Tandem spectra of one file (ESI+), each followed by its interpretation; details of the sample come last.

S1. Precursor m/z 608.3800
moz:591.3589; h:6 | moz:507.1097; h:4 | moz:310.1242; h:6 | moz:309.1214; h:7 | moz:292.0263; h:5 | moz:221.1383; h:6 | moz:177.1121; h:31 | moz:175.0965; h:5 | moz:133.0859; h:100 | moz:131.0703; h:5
Main product ions: 591.3589 C26H55O14+, 221.1383 C10H21O5+, 177.1121 C8H17O4+, 175.0965 C8H15O4+, 133.0859 C6H13O3+, 131.0703 C6H11O3+. C26H54O14, seen as [M+NH4]+; assigned to HO-PEG13-OH, OCCOCCOCCOCCOCCOCCOCCOCCOCCOCCOCCOCCOCCO. Confidence 0.91. RT = 2.4 min.
Chance of each structure for C26H54O14 [M+NH4]+: HO-PEG13-OH, OCCOCCOCCOCCOCCOCCOCCOCCOCCOCCOCCOCCOCCO 0.91 | not listed 0.09

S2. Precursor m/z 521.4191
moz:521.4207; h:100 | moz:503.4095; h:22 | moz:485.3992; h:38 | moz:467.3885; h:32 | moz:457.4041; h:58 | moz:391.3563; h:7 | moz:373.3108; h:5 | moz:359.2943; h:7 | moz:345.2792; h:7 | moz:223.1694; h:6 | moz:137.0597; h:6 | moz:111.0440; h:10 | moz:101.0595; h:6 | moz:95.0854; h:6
Tentative composition C32H57O5+. Confidence 0.89. RT = 6.3 min

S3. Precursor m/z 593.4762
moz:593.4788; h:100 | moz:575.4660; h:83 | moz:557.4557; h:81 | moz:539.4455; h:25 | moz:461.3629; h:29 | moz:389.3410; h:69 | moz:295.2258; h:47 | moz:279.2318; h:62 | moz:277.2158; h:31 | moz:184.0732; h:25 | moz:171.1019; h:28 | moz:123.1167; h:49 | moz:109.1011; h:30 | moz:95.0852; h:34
Fragment formulas: 575.4660 C36H63O5+, 557.4557 C36H61O4+. The ion is C36H65O6+. Confidence 0.97. RT = 7.1 min

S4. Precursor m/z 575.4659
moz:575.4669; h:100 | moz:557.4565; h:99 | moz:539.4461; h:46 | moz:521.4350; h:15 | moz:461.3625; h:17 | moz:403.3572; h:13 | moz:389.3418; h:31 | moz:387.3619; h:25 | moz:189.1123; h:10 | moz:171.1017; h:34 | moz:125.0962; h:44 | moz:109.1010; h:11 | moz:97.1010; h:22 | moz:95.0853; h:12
Fragments: 557.4565 C36H61O4+, 539.4461 C36H59O3+, 125.0962 C8H13O+. The ion is C36H63O5+. Confidence 0.96. RT = 8.3 min

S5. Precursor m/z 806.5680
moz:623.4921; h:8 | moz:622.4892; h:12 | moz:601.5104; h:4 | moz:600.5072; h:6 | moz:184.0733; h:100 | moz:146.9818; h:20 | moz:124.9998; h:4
Ion C46H81NO8P+, likely [M+H]+ of C46H80NO8P; structure open. Confidence 0.92. RT = 17.6 min

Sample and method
Organism: Homo sapiens
Acquired on: LTQ Velos ETD
Sample: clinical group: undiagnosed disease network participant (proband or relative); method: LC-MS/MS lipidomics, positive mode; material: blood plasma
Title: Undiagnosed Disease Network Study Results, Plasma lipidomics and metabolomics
